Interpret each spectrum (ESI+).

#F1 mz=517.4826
++++ above 50% of base peak | 109.1015 [C8H13+], 95.0860 [C7H11+], 81.0705 [C6H9+]
+++ 20-50% | 445.4403 [C31H57O+ loss of H8O4], 123.1170 [C9H15+], 121.1014 [C9H13+], 97.1016 [C7H13+], 83.0861 [C6H11+]
++ 5-20% | 463.4508 [C31H59O2+ loss of 3 H2O], 427.4300 [C31H55+ loss of H10O5], 165.1638 [C12H21+], 163.1481 [C12H19+], 151.1481 [C11H19+], 149.1325 [C11H17+], 137.1325 [C10H17+], 135.1169 [C10H15+], 125.1327 [C9H17+], 111.1171 [C8H15+], 107.0859 [C8H11+], 93.0704 [C7H9+], 79.0548 [C6H7+]
+ below 5% | 179.1794 [C13H23+]
Result: Ion C31H65O5+, likely [M+H]+ of C31H64O5; structure open. Class: Fatty Acyls. Estimated probability 0.97. Eluted at 644 s.

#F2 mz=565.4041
++++ above 50% of base peak | 133.0649 [C9H9O+]
+++ 20-50% | 203.1431 [C14H19O+]
++ 5-20% | 215.1430 [C15H19O+], 185.1325 [C14H17+], 159.1169 [C12H15+], 157.1012 [C12H13+], 147.1168 [C11H15+], 145.1012 [C11H13+], 139.1117 [C9H15O+], 133.1010 [C10H13+], 121.1014 [C9H13+], 119.0857 [C9H11+], 105.0702 [C8H9+], 95.0860 [C7H11+]
+ below 5% | 565.4033 [C40H53O2+ (precursor)], 473.3412, 209.1324 [C16H17+], 191.1431 [C13H19O+], 171.1169 [C13H15+], 137.0962 [C9H13O+], 107.0859 [C8H11+], 93.0704 [C7H9+]
Result: [M+H]+, C40H52O2, C1(C)(C)CCC(=O)C(C)=C1C=CC(C)=CC=CC(C)=CC=CC=C(C)C=CC=C(C)C=CC1=C(C)C(=O)CCC1(C)C, Canthaxanthin (Euglenanone) [level 2] Stereochemistry is not determined. Class: Prenol lipids. Eluted at 752 s.

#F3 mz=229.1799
++++ above 50% of base peak | 211.1694 [C13H23O2+ loss of H2O], 137.1326 [C10H17+ loss of C3H8O3], 97.0653 [C6H9O+], 85.0654 [C5H9O+]
+++ 20-50% | 153.1275 [C10H17O+ loss of C3H8O2], 141.0911 [C8H13O2+ loss of C5H12O], 135.1170 [C10H15+ loss of C3H10O3], 109.1016 [C8H13+], 107.0860 [C8H11+], 95.0861 [C7H11+], 81.0705 [C6H9+]
++ 5-20% | 175.1482 [C13H19+ loss of 3 H2O], 155.1431 [C10H19O+ loss of C3H6O2], 155.1069 [C9H15O2+ loss of C4H10O], 133.1012 [C10H13+ loss of C3H12O3], 123.0807 [C8H11O+], 115.1121 [C7H15O+], 113.0965 [C7H13O+], 111.0808 [C7H11O+], 99.0809 [C6H11O+], 93.0705 [C7H9+], 79.0549 [C6H7+]
Result: Ion formula C13H25O3+; adduct and structure open. Estimated probability 1.00. Eluted at 776 s.

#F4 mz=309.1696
++++ above 50% of base peak | 211.0965 [C11H15O4+ loss of C6H10O], 143.0340 [C6H7O4+], 107.0859 [C8H11+]
+++ 20-50% | 309.1691 [C17H25O5+ (precursor)], 291.1590 [C17H23O4+ loss of H2O], 251.1277 [C14H19O4+ loss of C3H6O], 185.0809 [C9H13O4+], 183.1018 [C10H15O3+], 171.0653 [C8H11O4+], 161.1325 [C12H17+], 149.1325 [C11H17+], 125.0235 [C6H5O3+], 123.0806 [C8H11O+], 121.1014 [C9H13+], 109.1015 [C8H13+], 95.0860 [C7H11+], 93.0704 [C7H9+], 81.0705 [C6H9+]
++ 5-20% | 199.0599 [C9H11O5+], 167.0703 [C9H11O3+], 119.0857 [C9H11+], 105.0703 [C8H9+]
Result: Ion formula C17H25O5+; adduct and structure open. Estimated probability 1.00. Eluted at 711 s.

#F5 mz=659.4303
++++ above 50% of base peak | 109.1015 [C8H13+]
++ 5-20% | 213.1274 [C15H17O+], 209.1324 [C16H17+], 195.1169 [C15H15+], 173.1325 [C13H17+], 171.1168 [C13H15+], 161.0961 [C11H13O+], 159.0805 [C11H11O+], 157.1012 [C12H13+], 149.0961 [C10H13O+], 147.0804 [C10H11O+], 145.1012 [C11H13+], 143.0856 [C11H11+], 137.0961 [C9H13O+], 135.0805 [C9H11O+], 133.1013 [C10H13+], 131.0857 [C10H11+], 121.1014 [C9H13+], 119.0857 [C9H11+], 107.0859 [C8H11+], 105.0702 [C8H9+], 81.0705 [C6H9+]
Result: [M+H]+ of Fucoxanthin (C42H58O6); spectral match. C(=CC(C)=CC=CC(C)=CC=CC=C(C)C=CC=C(C)C(=O)CC12OC1(C)CC(O)CC2(C)C)=C1C(C)(C)CC(OC(C)=O)CC1(C)O. Compound class: Lipids and lipid-like molecules / Prenol lipids. Eluted at 657 s.

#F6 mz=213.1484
++++ above 50% of base peak | 181.1223 [C11H17O2+ loss of CH4O], 153.1274 [C10H17O+ loss of C2H4O2], 135.1169 [C10H15+ loss of C2H6O3]
+++ 20-50% | 163.1117 [C11H15O+ loss of CH6O2], 107.0859 [C8H11+], 95.0860 [C7H11+]
++ 5-20% | 137.1325 [C10H17+ loss of C2H4O3], 125.0963 [C8H13O+ loss of C4H8O2], 109.1015 [C8H13+], 109.0651 [C7H9O+], 93.0704 [C7H9+], 81.0705 [C6H9+], 79.0548 [C6H7+]
+ below 5% | 145.1013
Result: Ion formula C12H21O3+; adduct and structure open. Estimated probability 1.00. Eluted at 668 s.

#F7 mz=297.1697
++++ above 50% of base peak | 279.1592 [C16H23O4+ loss of H2O], 143.0340 [C6H7O4+], 137.1326 [C10H17+], 95.0861 [C7H11+]
+++ 20-50% | 297.1696 [C16H25O5+ (precursor)], 187.0603 [C8H11O5+], 185.0809 [C9H13O4+], 157.0497 [C7H9O4+], 149.1326 [C11H17+], 123.1171 [C9H15+], 109.1016 [C8H13+], 81.0705 [C6H9+]
++ 5-20% | 261.1484 [C16H21O3+ loss of 2 H2O], 241.1434 [C13H21O4+ loss of C3H4O], 171.0654 [C8H11O4+], 139.0390 [C7H7O3+], 125.0236 [C6H5O3+], 107.0860 [C8H11+], 99.0809 [C6H11O+], 97.0289 [C5H5O2+], 85.0654 [C5H9O+], 83.0134 [C4H3O2+]
Result: Ion formula C16H25O5+; adduct and structure open. Estimated probability 0.97. Eluted at 710 s.

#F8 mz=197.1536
++++ above 50% of base peak | 137.1325 [C10H17+ loss of C2H4O2], 125.0962 [C8H13O+ loss of C4H8O], 107.0859 [C8H11+ loss of C4H10O2], 95.0860 [C7H11+], 81.0705 [C6H9+]
+++ 20-50% | 123.1170 [C9H15+ loss of C3H6O2], 123.0806 [C8H11O+ loss of C4H10O], 121.1014 [C9H13+ loss of C3H8O2]
++ 5-20% | 179.1430 [C12H19O+ loss of H2O], 161.1324 [C12H17+ loss of 2 H2O], 155.1430 [C10H19O+ loss of C2H2O], 137.0965 [C9H13O+ loss of C3H8O], 135.1169 [C10H15+ loss of C2H6O2], 85.0653 [C5H9O+]
+ below 5% | 197.1533 [C12H21O2+ (precursor)], 151.1117, 109.1015 [C8H13+ loss of C4H8O2], 105.0703, 83.0861, 79.0548 [C6H7+]
Result: Ion formula C12H21O2+; adduct and structure open. Estimated probability 1.00. Eluted at 743 s.

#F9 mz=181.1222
++++ above 50% of base peak | 181.1224 [C11H17O2+ (precursor)], 107.0859 [C8H11+ loss of C3H6O2]
+++ 20-50% | 163.1118 [C11H15O+ loss of H2O]
++ 5-20% | 145.1013 [C11H13+ loss of 2 H2O], 135.1169 [C10H15+ loss of CH2O2], 125.0963, 109.0651, 93.0704 [C7H9+ loss of C4H8O2], 79.0549 [C6H7+]
+ below 5% | 135.0806, 123.0806 [C8H11O+ loss of C3H6O], 121.1014 [C9H13+ loss of C2H4O2], 105.0703 [C8H9+ loss of C3H8O2], 95.0860 [C7H11+ loss of C4H6O2], 91.0548 [C7H7+ loss of C4H10O2], 83.0498, 81.0705 [C6H9+]
Result: Tentative: Dihydroactinidiolide (C11H16O2, [M+H]+), C1CCC2(C)OC(=O)C=C2C1(C)C, or a close isomer. (Benzofurans). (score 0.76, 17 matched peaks). Eluted at 727 s.

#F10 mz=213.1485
++++ above 50% of base peak | 181.1223 [C11H17O2+ loss of CH4O], 153.1274 [C10H17O+ loss of C2H4O2], 135.1169 [C10H15+ loss of C2H6O3]
+++ 20-50% | 163.1117 [C11H15O+ loss of CH6O2], 107.0859 [C8H11+], 95.0860 [C7H11+]
++ 5-20% | 137.1325 [C10H17+ loss of C2H4O3], 125.0963 [C8H13O+ loss of C4H8O2], 109.1015 [C8H13+], 109.0651 [C7H9O+], 93.0704 [C7H9+], 81.0705 [C6H9+], 79.0549 [C6H7+]
+ below 5% | 145.1012
Result: Ion formula C12H21O3+; adduct and structure open. Estimated probability 1.00. Eluted at 759 s.

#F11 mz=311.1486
++++ above 50% of base peak | 237.1122 [C13H17O4+ loss of C3H6O2], 125.0963 [C8H13O+], 107.0859 [C8H11+]
+++ 20-50% | 275.1278 [C16H19O4+ loss of 2 H2O], 219.1017 [C13H15O3+ loss of C3H8O3], 181.1224 [C11H17O2+], 153.1274 [C10H17O+], 95.0860 [C7H11+]
++ 5-20% | 311.1490 [C16H23O6+ (precursor)], 293.1383 [C16H21O5+ loss of H2O], 221.0809 [C12H13O4+ loss of C4H10O2], 201.0912 [C13H13O2+], 187.0602 [C8H11O5+], 175.0238 [C6H7O6+], 163.1118 [C11H15O+], 157.0497 [C7H9O4+], 151.0390 [C8H7O3+], 149.0962 [C10H13O+], 135.1170 [C10H15+], 131.0341 [C5H7O4+], 111.0808 [C7H11O+], 81.0705 [C6H9+]
Result: Ion formula C16H23O6+; adduct and structure open. Estimated probability 1.00. Eluted at 730 s.

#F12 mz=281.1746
++++ above 50% of base peak | 161.1325 [C12H17+], 121.1014 [C9H13+], 109.1016 [C8H13+], 97.0289 [C5H5O2+]
+++ 20-50% | 205.1224 [C13H17O2+ loss of C3H8O2], 179.1431 [C12H19O+], 119.0858 [C9H11+], 105.0703 [C8H9+], 95.0860 [C7H11+], 93.0704 [C7H9+]
++ 5-20% | 223.1328 [C13H19O3+ loss of C3H6O], 187.1117 [C13H15O+ loss of C3H10O3], 175.1483 [C13H19+], 173.1325 [C13H17+], 167.1431 [C11H19O+], 159.1169 [C12H15+], 149.1325 [C11H17+], 135.1169 [C10H15+], 133.1013 [C10H13+], 125.0599 [C7H9O2+], 107.0859 [C8H11+], 81.0705 [C6H9+]
Result: Ion formula C16H25O4+; adduct and structure open. Estimated probability 0.99. Eluted at 700 s.

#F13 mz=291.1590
++++ above 50% of base peak | 291.1590 [C17H23O4+ (precursor)], 149.1325 [C11H17+], 143.0339 [C6H7O4+], 107.0859 [C8H11+]
+++ 20-50% | 185.0809 [C9H13O4+], 161.1324 [C12H17+], 121.1014 [C9H13+], 93.0704 [C7H9+]
++ 5-20% | 273.1486 [C17H21O3+ loss of H2O], 235.0963 [C13H15O4+ loss of C4H8], 211.0964 [C11H15O4+ loss of C6H8], 167.0703 [C9H11O3+], 135.1169 [C10H15+], 125.0235 [C6H5O3+], 123.0806 [C8H11O+], 123.0443 [C7H7O2+], 119.0858 [C9H11+], 105.0702 [C8H9+], 97.0289 [C5H5O2+], 95.0860 [C7H11+], 83.0134 [C4H3O2+], 81.0705 [C6H9+]
Result: Ion formula C17H23O4+; adduct and structure open. Estimated probability 0.99. Eluted at 711 s.

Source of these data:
Source given for the study: environmental samples
Acquired on: Q Exactive
Preparation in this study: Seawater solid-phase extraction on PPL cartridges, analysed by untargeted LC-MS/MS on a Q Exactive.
Extract: PPL solid-phase extraction
Material: coastal sea water DOM
Project: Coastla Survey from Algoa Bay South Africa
